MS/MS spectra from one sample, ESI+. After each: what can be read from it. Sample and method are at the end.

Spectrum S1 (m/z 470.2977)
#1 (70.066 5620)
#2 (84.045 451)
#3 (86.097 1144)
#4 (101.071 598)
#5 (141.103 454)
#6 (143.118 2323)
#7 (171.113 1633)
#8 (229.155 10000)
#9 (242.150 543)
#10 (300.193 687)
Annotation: C22H40N5O6+; most likely C22H39N5O6 as [M+H]+. No structure assigned. Likely class: Polypeptides. (p = 0.96). It comes off at 3.0 min.
Annotated peaks: 70.066 = C4H8N+; 84.045 = C4H6NO+; 86.097 = C5H12N+; 101.071 = C4H9N2O+; 141.103 = C7H13N2O+; 143.118 = C7H15N2O+; 171.113 = C8H15N2O2+; 229.155 = C11H21N2O3+; 242.150 = C11H20N3O3+; 300.193 = C14H26N3O4+

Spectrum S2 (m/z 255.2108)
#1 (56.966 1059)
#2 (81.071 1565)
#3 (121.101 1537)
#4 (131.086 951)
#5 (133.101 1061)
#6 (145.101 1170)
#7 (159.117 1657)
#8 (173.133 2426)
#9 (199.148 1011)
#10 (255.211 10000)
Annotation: Composition C19H27+; not identified further. Likely class: Steroids and steroid derivatives. (p = 0.99). It comes off at 2.9 min.
Candidates, with the chance of each: Dihydrotestosterone, CC12CCC3C(CCC4CC(=O)CCC43C)C1CCC2O as [M+H-2H2O]+: 0.20; C=C(C)C=CC=C(C)C=CC1=C(C)CC(O)CC1(C)C as [M+H-H2O]+: 0.03; not listed: 0.77
Annotated peaks: 81.071 = C6H9+; 121.101 = C9H13+; 131.086 = C10H11+; 133.101 = C10H13+; 145.101 = C11H13+; 159.117 = C12H15+; 173.133 = C13H17+; 199.148 = C15H19+; 255.211 = C19H27+ precursor

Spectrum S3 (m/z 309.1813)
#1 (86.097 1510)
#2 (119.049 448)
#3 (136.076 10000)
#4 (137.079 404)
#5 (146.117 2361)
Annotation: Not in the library, but it fragments like H-Tyr-Leu-OH (CC(C)CC(NC(=O)C(N)Cc1ccc(O)cc1)C(=O)O) offset by +14.0157 = +CH2. That gives C16H24N2O4 ([M+H]+). Suggests one more CH2 (methylated form or homolog). It comes off at 2.9 min.
Annotated peaks: 86.097 = C5H12N+; 119.049 = C8H7O+; 136.076 = C8H10NO+; 146.117 = C7H16NO2+

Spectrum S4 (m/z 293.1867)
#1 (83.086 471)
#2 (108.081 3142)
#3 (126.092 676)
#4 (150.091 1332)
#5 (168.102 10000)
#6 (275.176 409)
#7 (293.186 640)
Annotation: Composition C16H25N2O3+; not identified further. (p = 0.98). It comes off at 3.1 min.
Annotated peaks: 83.086 = C6H11+; 108.081 = C7H10N+; 126.092 = C7H12NO+; 150.091 = C9H12NO+; 168.102 = C9H14NO2+; 275.176 = C16H23N2O2+; 293.186 = C16H25N2O3+ precursor

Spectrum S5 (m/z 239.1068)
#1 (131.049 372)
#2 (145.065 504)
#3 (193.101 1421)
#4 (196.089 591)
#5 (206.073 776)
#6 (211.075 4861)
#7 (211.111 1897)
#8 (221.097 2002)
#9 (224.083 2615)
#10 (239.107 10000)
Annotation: Composition C16H15O2+; not identified further. (p = 1.00). It comes off at 2.8 min.
Annotated peaks: 131.049 = C9H7O+; 145.065 = C10H9O+; 193.101 = C15H13+; 196.089 = C14H12O+•; 206.073 = C15H10O+•; 211.075 = C14H11O2+; 221.097 = C16H13O+; 224.083 = C15H12O2+•; 239.107 = C16H15O2+ precursor

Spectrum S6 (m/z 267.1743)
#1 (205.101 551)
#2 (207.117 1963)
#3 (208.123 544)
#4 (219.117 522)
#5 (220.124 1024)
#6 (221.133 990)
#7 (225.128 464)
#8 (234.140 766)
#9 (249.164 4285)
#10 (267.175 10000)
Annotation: Composition C19H23O+; not identified further. (p = 0.99). It comes off at 2.9 min.
Annotated peaks: 205.101 = C16H13+; 207.117 = C16H15+; 219.117 = C17H15+; 220.124 = C17H16+•; 221.133 = C17H17+; 225.128 = C16H17O+; 234.140 = C18H18+•; 249.164 = C19H21+; 267.175 = C19H23O+ precursor

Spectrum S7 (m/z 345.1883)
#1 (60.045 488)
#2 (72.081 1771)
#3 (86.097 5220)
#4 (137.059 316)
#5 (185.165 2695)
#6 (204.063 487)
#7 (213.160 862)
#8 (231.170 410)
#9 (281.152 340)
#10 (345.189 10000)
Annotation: Unassigned. It comes off at 2.9 min.

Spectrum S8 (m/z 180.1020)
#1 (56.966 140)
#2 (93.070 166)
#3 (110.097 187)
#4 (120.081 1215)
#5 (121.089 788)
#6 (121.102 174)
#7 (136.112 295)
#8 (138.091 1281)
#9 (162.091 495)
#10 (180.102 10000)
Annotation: Composition C10H14NO2+; not identified further. (p = 0.99). It comes off at 3.1 min.
Annotated peaks: 93.070 = C7H9+; 110.097 = C7H12N+; 120.081 = C8H10N+; 121.089 = C8H11N+•; 121.102 = C9H13+; 136.112 = C9H14N+; 138.091 = C8H12NO+; 162.091 = C10H12NO+; 180.102 = C10H14NO2+ precursor

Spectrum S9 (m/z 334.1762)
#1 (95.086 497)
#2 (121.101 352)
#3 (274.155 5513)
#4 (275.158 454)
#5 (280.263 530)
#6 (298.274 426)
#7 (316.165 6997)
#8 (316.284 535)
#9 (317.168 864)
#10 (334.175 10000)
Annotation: Tentative composition C17H24N3O4+. (p = 0.54). It comes off at 3.0 min.
Annotated peaks: 95.086 = C7H11+; 121.101 = C9H13+; 274.155 = C15H20N3O2+; 316.165 = C17H22N3O3+; 334.175 = C17H24N3O4+ precursor

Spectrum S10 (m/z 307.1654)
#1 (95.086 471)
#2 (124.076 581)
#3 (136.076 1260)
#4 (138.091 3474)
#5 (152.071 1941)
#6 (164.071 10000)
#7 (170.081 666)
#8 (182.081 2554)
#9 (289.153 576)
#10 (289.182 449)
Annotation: Composition C16H23N2O4+; not identified further. (p = 0.99). It comes off at 3.0 min.
Annotated peaks: 95.086 = C7H11+; 124.076 = C7H10NO+; 136.076 = C8H10NO+; 138.091 = C8H12NO+; 152.071 = C8H10NO2+; 164.071 = C9H10NO2+; 170.081 = C8H12NO3+; 182.081 = C9H12NO3+

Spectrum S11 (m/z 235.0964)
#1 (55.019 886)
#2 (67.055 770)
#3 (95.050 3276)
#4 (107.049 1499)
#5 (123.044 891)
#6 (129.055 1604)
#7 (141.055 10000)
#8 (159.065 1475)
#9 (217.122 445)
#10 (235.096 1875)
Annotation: Composition C13H15O4+; not identified further. (p = 1.00). It comes off at 2.9 min.
Annotated peaks: 55.019 = C3H3O+; 67.055 = C5H7+; 95.050 = C6H7O+; 107.049 = C7H7O+; 123.044 = C7H7O2+; 129.055 = C6H9O3+; 141.055 = C7H9O3+; 159.065 = C7H11O4+; 235.096 = C13H15O4+ precursor

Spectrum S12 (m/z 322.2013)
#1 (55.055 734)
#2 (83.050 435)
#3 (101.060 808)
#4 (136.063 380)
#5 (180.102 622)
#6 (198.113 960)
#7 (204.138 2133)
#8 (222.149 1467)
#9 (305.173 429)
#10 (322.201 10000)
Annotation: Composition C18H28NO4+; not identified further. (p = 0.97). It comes off at 3.0 min.
Annotated peaks: 55.055 = C4H7+; 83.050 = C5H7O+; 101.060 = C5H9O2+; 180.102 = C10H14NO2+; 198.113 = C10H16NO3+; 204.138 = C13H18NO+; 222.149 = C13H20NO2+; 322.201 = C18H28NO4+ precursor

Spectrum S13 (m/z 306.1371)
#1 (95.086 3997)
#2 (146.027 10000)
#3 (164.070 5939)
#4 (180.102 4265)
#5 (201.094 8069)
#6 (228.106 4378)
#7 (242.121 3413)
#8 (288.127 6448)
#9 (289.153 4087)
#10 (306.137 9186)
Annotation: C13H24NO5S+; most likely C13H23NO5S as [M+H]+. No structure assigned. (p = 0.72). It comes off at 2.9 min.
Annotated peaks: 95.086 = C7H11+; 146.027 = C5H8NO2S+; 164.070 = C9H10NO2+; 180.102 = C10H14NO2+; 201.094 = C10H17O2S+; 228.106 = C11H18NO2S+; 242.121 = C12H20NO2S+; 288.127 = C13H22NO4S+; 306.137 = C13H24NO5S+ precursor

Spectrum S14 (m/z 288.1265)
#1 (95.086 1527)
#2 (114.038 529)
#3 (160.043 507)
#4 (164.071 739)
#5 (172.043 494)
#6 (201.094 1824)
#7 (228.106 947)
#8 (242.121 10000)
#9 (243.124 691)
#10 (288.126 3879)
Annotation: Composition C13H22NO4S+; not identified further. Likely class: Carboxylic acids and derivatives. (p = 0.91). It comes off at 3.1 min.
Annotated peaks: 95.086 = C7H11+; 114.038 = C5H8NS+; 160.043 = C6H10NO2S+; 164.071 = C9H10NO2+; 172.043 = C7H10NO2S+; 201.094 = C10H17O2S+; 228.106 = C11H18NO2S+; 242.121 = C12H20NO2S+; 288.126 = C13H22NO4S+ precursor

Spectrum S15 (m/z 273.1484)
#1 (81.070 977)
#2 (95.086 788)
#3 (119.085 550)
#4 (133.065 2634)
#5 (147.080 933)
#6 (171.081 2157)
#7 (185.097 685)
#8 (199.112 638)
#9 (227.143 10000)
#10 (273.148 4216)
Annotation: C17H21O3+; most likely C17H20O3 as [M+H]+. No structure assigned. (p = 0.83). It comes off at 3.1 min.
Candidates for C17H20O3 [M+H]+, with the chance of each: CC1(C(=O)O)CCCC2(C)c3ccccc3C(=O)CC12: 0.12; CC12CCC3c4ccc(O)cc4CCC3C1COC2=O: 0.11; not listed: 0.77
Annotated peaks: 81.070 = C6H9+; 95.086 = C7H11+; 119.085 = C9H11+; 133.065 = C9H9O+; 147.080 = C10H11O+; 171.081 = C12H11O+; 185.097 = C13H13O+; 199.112 = C14H15O+; 227.143 = C16H19O+; 273.148 = C17H21O3+ precursor

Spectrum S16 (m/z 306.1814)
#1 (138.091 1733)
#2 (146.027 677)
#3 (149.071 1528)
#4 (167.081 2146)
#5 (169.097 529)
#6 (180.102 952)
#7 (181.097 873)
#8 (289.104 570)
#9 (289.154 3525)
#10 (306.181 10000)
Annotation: Tentative composition C16H24N3O3+. (p = 0.81). It comes off at 2.8 min.
Annotated peaks: 138.091 = C8H12NO+; 149.071 = C8H9N2O+; 167.081 = C8H11N2O2+; 169.097 = C8H13N2O2+; 180.102 = C10H14NO2+; 181.097 = C9H13N2O2+; 289.154 = C16H21N2O3+; 306.181 = C16H24N3O3+ precursor

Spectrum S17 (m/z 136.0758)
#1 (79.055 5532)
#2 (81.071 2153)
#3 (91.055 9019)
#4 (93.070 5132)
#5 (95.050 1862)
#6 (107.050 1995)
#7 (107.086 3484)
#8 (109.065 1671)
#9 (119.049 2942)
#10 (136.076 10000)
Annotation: Composition C8H10NO+; not identified further. May be an in-source fragment. (p = 1.00). It comes off at 2.9 min.
Annotated peaks: 79.055 = C6H7+; 81.071 = C6H9+; 91.055 = C7H7+; 93.070 = C7H9+; 95.050 = C6H7O+; 107.050 = C7H7O+; 109.065 = C7H9O+; 119.049 = C8H7O+; 136.076 = C8H10NO+ precursor

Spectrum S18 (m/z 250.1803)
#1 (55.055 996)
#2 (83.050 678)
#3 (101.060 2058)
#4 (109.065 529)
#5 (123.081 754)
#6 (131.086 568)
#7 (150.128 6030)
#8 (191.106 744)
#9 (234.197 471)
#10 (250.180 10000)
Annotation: Composition C15H24NO2+; not identified further. (p = 1.00). It comes off at 2.9 min.
Annotated peaks: 55.055 = C4H7+; 83.050 = C5H7O+; 101.060 = C5H9O2+; 109.065 = C7H9O+; 123.081 = C8H11O+; 131.086 = C10H11+; 150.128 = C10H16N+; 250.180 = C15H24NO2+ precursor

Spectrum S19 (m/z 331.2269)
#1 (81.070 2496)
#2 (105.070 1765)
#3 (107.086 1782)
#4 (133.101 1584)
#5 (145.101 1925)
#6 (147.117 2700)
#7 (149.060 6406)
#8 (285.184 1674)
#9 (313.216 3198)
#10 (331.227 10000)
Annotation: Composition C21H31O3+; not identified further. (p = 1.00). It comes off at 3.0 min.
Annotated peaks: 81.070 = C6H9+; 105.070 = C8H9+; 107.086 = C8H11+; 133.101 = C10H13+; 145.101 = C11H13+; 147.117 = C11H15+; 149.060 = C9H9O2+; 285.184 = C19H25O2+; 313.216 = C21H29O2+; 331.227 = C21H31O3+ precursor

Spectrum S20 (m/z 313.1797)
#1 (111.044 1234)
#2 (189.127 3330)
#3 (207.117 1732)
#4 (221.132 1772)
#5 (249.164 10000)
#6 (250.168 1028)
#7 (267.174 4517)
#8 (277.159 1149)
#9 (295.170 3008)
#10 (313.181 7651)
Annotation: Composition C20H25O3+; not identified further. (p = 1.00). It comes off at 2.9 min.
Annotated peaks: 111.044 = C6H7O2+; 189.127 = C13H17O+; 207.117 = C16H15+; 221.132 = C17H17+; 249.164 = C19H21+; 267.174 = C19H23O+; 277.159 = C20H21O+; 295.170 = C20H23O2+; 313.181 = C20H25O3+ precursor

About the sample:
Organism or sample type: Rattus norvegicus
Instrument: Q Exactive
Sample metadata: treatment: prebiotic diet (GOS and polydextrose); method: C18 reverse phase, positive mode, Q Exactive; extract: methanol-water methanol-water (1:1); material: feces; latitude and longitude as deposited: 42.06 N, 87.67 W; time: time point 2; strain: Sprague Dawley
Project: ONR Primary - Stool and Plasma
